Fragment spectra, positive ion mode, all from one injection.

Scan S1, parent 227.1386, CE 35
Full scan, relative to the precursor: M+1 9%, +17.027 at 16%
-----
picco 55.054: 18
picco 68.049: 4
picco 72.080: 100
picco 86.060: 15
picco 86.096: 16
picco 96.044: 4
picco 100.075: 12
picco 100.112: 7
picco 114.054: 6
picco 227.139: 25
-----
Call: The ion is C11H19N2O3+. Likely class: Carboxylic acids and derivatives. Eluted at 147 s.
Peak assignments: 55.054 C4H7+ | 68.049 C4H6N+ | 72.080 C4H10N+ | 86.060 C4H8NO+ | 86.096 C5H12N+ | 96.044 C5H6NO+ | 100.075 C5H10NO+ | 100.112 C6H14N+ | 114.054 C5H8NO2+ | 227.139 C11H19N2O3+ (precursor)

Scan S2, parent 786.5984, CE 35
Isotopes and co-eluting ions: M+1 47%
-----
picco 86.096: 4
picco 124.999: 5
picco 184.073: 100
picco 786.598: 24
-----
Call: The ion is C44H85NO8P+. Eluted at 148 s.
Peak assignments: 86.096 C5H12N+ | 124.999 C2H6O4P+ | 184.073 C5H15NO4P+ | 786.598 C44H85NO8P+ (precursor)

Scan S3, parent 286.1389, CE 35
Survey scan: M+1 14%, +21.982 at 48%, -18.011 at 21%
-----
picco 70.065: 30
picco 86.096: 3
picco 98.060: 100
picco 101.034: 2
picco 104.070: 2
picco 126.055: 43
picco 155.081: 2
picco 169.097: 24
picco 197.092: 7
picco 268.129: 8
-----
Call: Likely formula C12H19N3O5 ([M+H]+, ion C12H20N3O5+). Likely class: Carboxylic acids and derivatives. Eluted at 149 s.
Chance of each structure for C12H19N3O5 [M+H]+: CC(NC(=O)C(C)NC(=O)C1CCCN1C=O)C(=O)O (in silico) (0.22) | not listed (0.78)
Peak assignments: 70.065 C4H8N+ | 98.060 C5H8NO+ | 126.055 C6H8NO2+ | 169.097 C8H13N2O2+ | 197.092 C9H13N2O3+ (loss of C3H7NO2) | 268.129 C12H18N3O4+ (loss of H2O)

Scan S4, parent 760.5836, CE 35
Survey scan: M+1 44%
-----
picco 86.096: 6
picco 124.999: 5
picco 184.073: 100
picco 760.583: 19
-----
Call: Likely formula C42H82NO8P ([M+H]+, ion C42H83NO8P+). Likely class: Glycerophospholipids. Eluted at 151 s.
Peak assignments: 86.096 C5H12N+ | 124.999 C2H6O4P+ | 184.073 C5H15NO4P+ | 760.583 C42H83NO8P+ (precursor)

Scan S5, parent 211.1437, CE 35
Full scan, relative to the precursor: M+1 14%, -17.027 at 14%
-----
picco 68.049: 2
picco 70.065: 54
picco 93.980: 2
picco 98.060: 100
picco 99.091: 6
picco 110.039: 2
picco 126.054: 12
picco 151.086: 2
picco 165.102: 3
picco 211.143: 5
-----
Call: The ion is C11H19N2O2+. Likely class: Carboxylic acids and derivatives. Eluted at 152 s.
Peak assignments: 70.065 C4H8N+ | 98.060 C5H8NO+ | 99.091 C5H11N2+ | 126.054 C6H8NO2+ (loss of C5H11N) | 211.143 C11H19N2O2+ (precursor)

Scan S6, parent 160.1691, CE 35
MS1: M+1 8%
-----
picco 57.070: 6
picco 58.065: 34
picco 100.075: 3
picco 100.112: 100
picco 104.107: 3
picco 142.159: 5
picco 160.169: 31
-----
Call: Likely formula C9H21NO ([M+H]+, ion C9H22NO+). Eluted at 154 s.
Chance of each structure for C9H21NO [M+H]+: 4-[butyl(methyl)amino]butan-2-ol, CCCCN(C)CCC(C)O (in silico) (0.15) | not listed (0.85)
Peak assignments: 57.070 C4H9+ | 58.065 C3H8N+ | 100.112 C6H14N+ (loss of C3H8O) | 142.159 C9H20N+ (loss of H2O) | 160.169 C9H22NO+ (precursor)

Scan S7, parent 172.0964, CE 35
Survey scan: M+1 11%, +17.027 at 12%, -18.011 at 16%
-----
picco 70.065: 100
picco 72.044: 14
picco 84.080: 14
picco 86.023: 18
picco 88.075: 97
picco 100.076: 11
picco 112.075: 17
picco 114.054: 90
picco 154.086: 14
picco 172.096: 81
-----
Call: The ion is C8H14NO3+. Eluted at 154 s.
Peak assignments: 70.065 C4H8N+ | 72.044 C3H6NO+ | 84.080 C5H10N+ (loss of C3H4O3) | 86.023 C3H4NO2+ (loss of C5H10O) | 88.075 C4H10NO+ (loss of C4H4O2) | 100.076 C5H10NO+ (loss of C3H4O2) | 112.075 C6H10NO+ (loss of C2H4O2) | 114.054 C5H8NO2+ (loss of C3H6O) | 154.086 C8H12NO2+ (loss of H2O) | 172.096 C8H14NO3+ (precursor)

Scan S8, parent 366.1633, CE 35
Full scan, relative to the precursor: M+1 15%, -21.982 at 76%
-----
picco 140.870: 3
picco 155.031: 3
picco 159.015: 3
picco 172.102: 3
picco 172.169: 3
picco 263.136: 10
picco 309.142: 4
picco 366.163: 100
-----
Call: No annotation. Eluted at 154 s.

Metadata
Source: Homo sapiens
Acquired on: Obitrap ID-X Tribrid
Study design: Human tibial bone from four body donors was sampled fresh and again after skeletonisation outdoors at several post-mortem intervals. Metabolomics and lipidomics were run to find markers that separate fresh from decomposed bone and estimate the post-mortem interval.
This injection: clinical group: deceased body donor; decomposition stage: Skeletonised; material: tibial bone; method: HILIC, positive ESI, metabolomics; time: 790 days post-mortem
Dataset: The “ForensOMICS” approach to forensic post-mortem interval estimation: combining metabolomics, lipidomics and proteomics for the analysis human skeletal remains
